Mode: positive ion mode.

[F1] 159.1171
"159.1171","999" [precursor]
"131.0858","503" [C10H11+]
"117.0703","304" [C9H9+]
"119.0860","70" [C9H11+]
"91.0548","51" [C7H7+]
"131.1180","40"
"105.0704","28" [C8H9+]
"144.0936","25"
"67.9109","23"
"114.0667","19"
-> Composition C12H15+; not identified further. Retention 8.7 min.

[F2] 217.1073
"155.0704","999" [C8H11O3+]
"173.0811","901" [C8H13O4+]
"71.0863","865" [C5H11+]
"217.1073","677" [precursor]
"57.0708","613" [C4H9+]
"111.0445","552" [C6H7O2+]
"105.0373","196"
"129.0549","174" [C6H9O3+]
"101.0601","147" [C5H9O2+]
"89.0603","119" [C4H9O2+]
"89.0425","106"
"199.0966","100" [C10H15O4+]
"83.0498","61" [C5H7O+]
"55.0551","60" [C4H7+]
"87.0269","46"
"69.0707","38"
"85.0655","36"
-> Best ion formula, uncertain: C10H17O5+. Retention 8.7 min.

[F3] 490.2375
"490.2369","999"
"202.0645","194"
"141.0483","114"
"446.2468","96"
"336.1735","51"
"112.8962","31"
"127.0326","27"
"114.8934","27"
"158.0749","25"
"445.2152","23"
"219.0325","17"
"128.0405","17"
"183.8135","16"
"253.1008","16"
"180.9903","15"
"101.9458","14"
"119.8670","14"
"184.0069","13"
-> Unknown. Retention 8.7 min.

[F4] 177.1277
"177.1275","999" [precursor]
"59.0500","171" [C3H7O+]
"159.1169","103" [C12H15+]
"98.9847","71"
"149.0962","37" [C10H13O+]
"149.0234","32"
"131.0857","30" [C10H11+]
"119.0859","25" [C9H11+]
"159.0806","13"
"117.0702","12" [C9H9+]
"91.0548","12" [C7H7+]
"162.1040","9"
"135.0807","7"
"107.0860","6"
"57.0707","6"
"133.1013","5"
-> Composition C12H17O+; not identified further. Retention 8.7 min.

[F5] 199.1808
"74.0971","999" [C4H12N+]
"199.1806","794" [precursor]
"100.0762","394" [C5H10NO+]
"69.0706","272" [C5H9+]
"111.1172","247" [C8H15+]
"83.0861","93" [C6H11+]
"181.1223","72"
"121.1016","70" [C9H13+]
"71.0498","59" [C4H7O+]
"95.0861","54" [C7H11+]
"153.1274","50" [C10H17O+]
"93.0704","49" [C7H9+]
"163.1114","46"
"139.1117","31"
"163.1483","30"
"181.1589","30"
-> Ion C11H23N2O+, likely [M+H]+ of C11H22N2O; structure open. Class: Organic carbonic acids and derivatives. Retention 8.7 min.
Candidates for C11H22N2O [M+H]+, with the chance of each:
  17% 3-cyclohexyl-1,1-diethylurea, CCN(CC)C(=O)NC1CCCCC1
  83% other

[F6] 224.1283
"224.1283","999" [precursor]
"165.0548","459" [C9H9O3+]
"121.0651","145" [C8H9O+]
"93.0704","114" [C7H9+]
"58.0660","97" [C3H8N+]
"60.0816","81" [C3H10N+]
"208.0311","58"
"79.0549","31" [C6H7+]
-> Composition C12H18NO3+; not identified further. Retention 8.8 min.

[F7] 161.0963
"161.0964","999" [precursor]
"133.0651","476" [C9H9O+]
"119.0860","72" [C9H11+]
"133.1014","36" [C10H13+]
"105.0704","28" [C8H9+]
"91.0548","27" [C7H7+]
"143.0857","21" [C11H11+]
-> Composition C11H13O+; not identified further. Retention 9.0 min.

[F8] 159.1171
"159.1170","999" [precursor]
"131.0858","492" [C10H11+]
"117.0702","299" [C9H9+]
"119.0859","72" [C9H11+]
"91.0547","63" [C7H7+]
"131.1181","41"
"105.0704","29" [C8H9+]
"114.0665","20"
"67.9106","19"
"95.0861","19"
"72.0451","19"
"144.0935","16"
"142.0040","15"
-> Composition C12H15+; not identified further. Retention 9.2 min.

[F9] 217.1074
"173.0811","999" [C8H13O4+]
"155.0704","965" [C8H11O3+]
"71.0863","753" [C5H11+]
"217.1074","631" [precursor]
"57.0707","627" [C4H9+]
"111.0445","555" [C6H7O2+]
"105.0374","202"
"89.0603","128" [C4H9O2+]
"89.0425","112"
"129.0549","109" [C6H9O3+]
"101.0602","104" [C5H9O2+]
"199.0967","76" [C10H15O4+]
"83.0498","74" [C5H7O+]
"83.0862","45" [C6H11+]
"55.0551","45" [C4H7+]
"85.0655","45" [C5H9O+]
"87.0269","42"
-> Ion C10H17O5+, likely [M+H]+ of C10H16O5; structure open. Retention 9.2 min.

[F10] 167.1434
"167.1432","999" [precursor]
"107.0860","865" [C8H11+]
"149.1327","785" [C11H17+]
"121.1015","416" [C9H13+]
"149.0235","369"
"93.0704","257" [C7H9+]
"149.0961","244"
"81.0705","227" [C6H9+]
"125.0964","225" [C8H13O+]
"83.0862","205" [C6H11+]
"109.1015","198" [C8H13+]
"69.0706","194" [C5H9+]
"123.1171","193" [C9H15+]
"109.0652","189" [C7H9O+]
"95.0861","187" [C7H11+]
"111.0809","160" [C7H11O+]
"85.0654","138" [C5H9O+]
"79.0549","131" [C6H7+]
-> Composition C11H19O+; not identified further. Retention 9.4 min.

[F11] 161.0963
"161.0962","999" [precursor]
"133.0650","504" [C9H9O+]
"119.0859","82" [C9H11+]
"105.0703","39" [C8H9+]
"133.1014","33" [C10H13+]
"91.0547","25" [C7H7+]
"66.9841","18"
"143.0857","15"
"117.0702","15"
-> Composition C11H13O+; not identified further. Retention 9.5 min.

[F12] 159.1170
"159.1171","999" [precursor]
"131.0858","480" [C10H11+]
"117.0703","277" [C9H9+]
"119.0859","63" [C9H11+]
"91.0548","60" [C7H7+]
"105.0705","28" [C8H9+]
"131.1181","28"
"144.0936","24"
"67.9138","22"
"114.0666","19"
-> Composition C12H15+; not identified further. Retention 9.7 min.

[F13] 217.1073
"173.0811","999" [C8H13O4+]
"155.0704","899" [C8H11O3+]
"71.0863","843" [C5H11+]
"217.1073","639" [precursor]
"57.0707","629" [C4H9+]
"111.0445","574" [C6H7O2+]
"105.0374","205"
"89.0426","154"
"89.0604","137" [C4H9O2+]
"129.0550","135" [C6H9O3+]
"199.0969","104" [C10H15O4+]
"101.0603","83" [C5H9O2+]
"66.9561","63"
"83.0499","51" [C5H7O+]
"66.9580","42"
"85.0654","41" [C5H9O+]
"69.0707","39"
-> Best ion formula, uncertain: C10H17O5+. Retention 9.7 min.

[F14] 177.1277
"177.1276","999" [precursor]
"59.0500","170" [C3H7O+]
"98.9847","105"
"159.1170","101" [C12H15+]
"149.0235","68"
"149.0963","38" [C10H13O+]
"131.0858","27" [C10H11+]
"119.0859","25" [C9H11+]
"91.0548","14" [C7H7+]
"117.0702","13" [C9H9+]
"162.1041","10"
"121.1016","9" [C9H13+]
"159.0806","8"
"95.0861","6"
"107.0860","5"
-> Composition C12H17O+; not identified further. Retention 9.8 min.

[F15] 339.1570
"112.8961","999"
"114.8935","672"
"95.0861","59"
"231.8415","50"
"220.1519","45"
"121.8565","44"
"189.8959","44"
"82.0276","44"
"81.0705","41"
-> Unassigned. Retention 9.9 min.

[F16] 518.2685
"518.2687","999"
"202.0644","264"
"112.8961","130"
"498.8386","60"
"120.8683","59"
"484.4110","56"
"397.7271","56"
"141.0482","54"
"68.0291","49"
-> No confident match or formula. Retention 10.0 min.

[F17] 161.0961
"161.0962","999" [precursor]
"133.0650","473" [C9H9O+]
"119.0859","85" [C9H11+]
"105.0704","37" [C8H9+]
"133.1014","31" [C10H13+]
"91.0548","25" [C7H7+]
"143.0858","20" [C11H11+]
"66.9790","18"
-> Composition C11H13O+; not identified further. Retention 10.1 min.

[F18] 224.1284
"224.1283","999" [precursor]
"165.0548","453" [C9H9O3+]
"121.0651","134" [C8H9O+]
"58.0660","92" [C3H8N+]
"93.0706","83" [C7H9+]
"208.0317","80"
"60.0816","57" [C3H10N+]
"79.0549","31" [C6H7+]
"167.9937","15"
"210.0117","15"
"206.1625","14"
-> Composition C12H18NO3+; not identified further. Retention 10.1 min.

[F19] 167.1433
"167.1432","999" [precursor]
"149.1326","762" [C11H17+]
"83.0861","335" [C6H11+]
"107.0860","326" [C8H11+]
"69.0706","296" [C5H9+]
"93.0704","205" [C7H9+]
"121.1015","201" [C9H13+]
"95.0861","173" [C7H11+]
"109.1016","173" [C8H13+]
"111.0809","128" [C7H11O+]
"81.0705","125" [C6H9+]
"97.0653","110" [C6H9O+]
"55.0551","100" [C4H7+]
"123.1171","89" [C9H15+]
"149.0235","77"
"97.1017","73" [C7H13+]
"71.0499","71" [C4H7O+]
"125.0964","69" [C8H13O+]
-> Composition C11H19O+; not identified further. Retention 10.4 min.

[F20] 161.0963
"161.0963","999" [precursor]
"133.0650","467" [C9H9O+]
"119.0858","74" [C9H11+]
"133.1013","31" [C10H13+]
"105.0703","31" [C8H9+]
"91.0548","26" [C7H7+]
"143.0858","16"
"66.9869","15"
"117.0702","15"
-> Composition C11H13O+; not identified further. Retention 10.6 min.

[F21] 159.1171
"159.1170","999" [precursor]
"131.0857","489" [C10H11+]
"117.0702","292" [C9H9+]
"119.0859","83" [C9H11+]
"91.0548","64" [C7H7+]
"131.1180","37"
"114.0665","24"
"105.0703","21" [C8H9+]
"72.0450","17"
-> Composition C12H15+; not identified further. Retention 10.6 min.

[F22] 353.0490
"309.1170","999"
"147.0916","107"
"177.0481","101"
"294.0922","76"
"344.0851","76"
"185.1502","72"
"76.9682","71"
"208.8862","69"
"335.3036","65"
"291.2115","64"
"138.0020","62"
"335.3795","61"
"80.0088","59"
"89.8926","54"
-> No annotation. Retention 10.8 min.

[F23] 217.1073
"155.0703","999" [C8H11O3+]
"71.0862","855" [C5H11+]
"173.0810","854" [C8H13O4+]
"57.0707","698" [C4H9+]
"217.1071","580" [precursor]
"111.0444","524" [C6H7O2+]
"105.0372","260"
"89.0425","148"
"129.0548","146" [C6H9O3+]
"89.0603","124" [C4H9O2+]
"101.0601","97" [C5H9O2+]
"199.0966","85" [C10H15O4+]
"83.0497","63" [C5H7O+]
"87.0268","56"
"85.0654","49" [C5H9O+]
"55.0551","38"
"83.0861","38"
"69.0707","38"
-> Best ion formula, uncertain: C10H17O5+. Retention 10.8 min.

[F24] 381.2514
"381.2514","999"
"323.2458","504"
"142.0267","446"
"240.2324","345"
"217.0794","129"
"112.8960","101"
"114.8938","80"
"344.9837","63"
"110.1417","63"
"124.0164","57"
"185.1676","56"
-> No annotation. Retention 10.8 min.

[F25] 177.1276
"177.1276","999" [precursor]
"59.0500","157" [C3H7O+]
"98.9847","149"
"159.1170","103" [C12H15+]
"149.0235","57"
"149.0962","38" [C10H13O+]
"131.0858","31" [C10H11+]
"119.0859","19" [C9H11+]
"117.0702","13" [C9H9+]
"91.0548","12" [C7H7+]
"121.1015","11" [C9H13+]
"162.1039","8"
"135.0806","7" [C9H11O+]
"159.0806","7"
"107.0860","7" [C8H11+]
"135.1168","6"
-> Composition C12H17O+; not identified further. Possibly formed in the source. Retention 10.9 min.

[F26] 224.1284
"224.1283","999" [precursor]
"165.0549","453" [C9H9O3+]
"121.0651","113" [C8H9O+]
"58.0660","112" [C3H8N+]
"93.0704","87" [C7H9+]
"208.0315","65"
"60.0816","53" [C3H10N+]
"79.0549","32" [C6H7+]
"67.9000","26"
"67.8981","17"
"167.9935","14"
-> Composition C12H18NO3+; not identified further. Retention 11.1 min.

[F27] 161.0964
"161.0963","999" [precursor]
"133.0650","439" [C9H9O+]
"119.0859","69" [C9H11+]
"105.0704","34" [C8H9+]
"91.0548","25" [C7H7+]
"133.1015","23" [C10H13+]
"66.9879","14"
"143.0856","14"
-> Composition C11H13O+; not identified further. Retention 11.2 min.

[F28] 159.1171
"159.1171","999" [precursor]
"131.0858","471" [C10H11+]
"117.0703","268" [C9H9+]
"119.0860","77" [C9H11+]
"91.0549","59" [C7H7+]
"67.0087","33"
"131.1181","33"
"105.0705","30" [C8H9+]
"67.0106","17"
"144.0937","17"
"114.0667","17"
-> Composition C12H15+; not identified further. Retention 11.2 min.

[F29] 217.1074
"173.0811","999" [C8H13O4+]
"155.0704","919" [C8H11O3+]
"71.0863","836" [C5H11+]
"217.1073","702" [precursor]
"57.0708","630" [C4H9+]
"111.0445","541" [C6H7O2+]
"105.0374","223"
"89.0426","183"
"129.0549","127" [C6H9O3+]
"89.0603","127" [C4H9O2+]
"101.0603","101" [C5H9O2+]
"199.0967","95" [C10H15O4+]
"83.0499","54" [C5H7O+]
"85.0654","42" [C5H9O+]
"83.0862","38"
"87.0270","38"
"69.0706","37"
-> Best ion formula, uncertain: C10H17O5+. Retention 11.4 min.

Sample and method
Species named by the depositors: Bathymodiolus antarcticus|1684310
Instrument: Q Exactive
Preparation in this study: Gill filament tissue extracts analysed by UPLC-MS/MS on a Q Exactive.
Material: gill filament
Data set: MetaboLights MTBLS746 - GNPS Spatial metabolomics of in situ, host-microbe interactions (UPLC-MS/MS assay)
Tags: GNPS Metabolomics MetaboLights
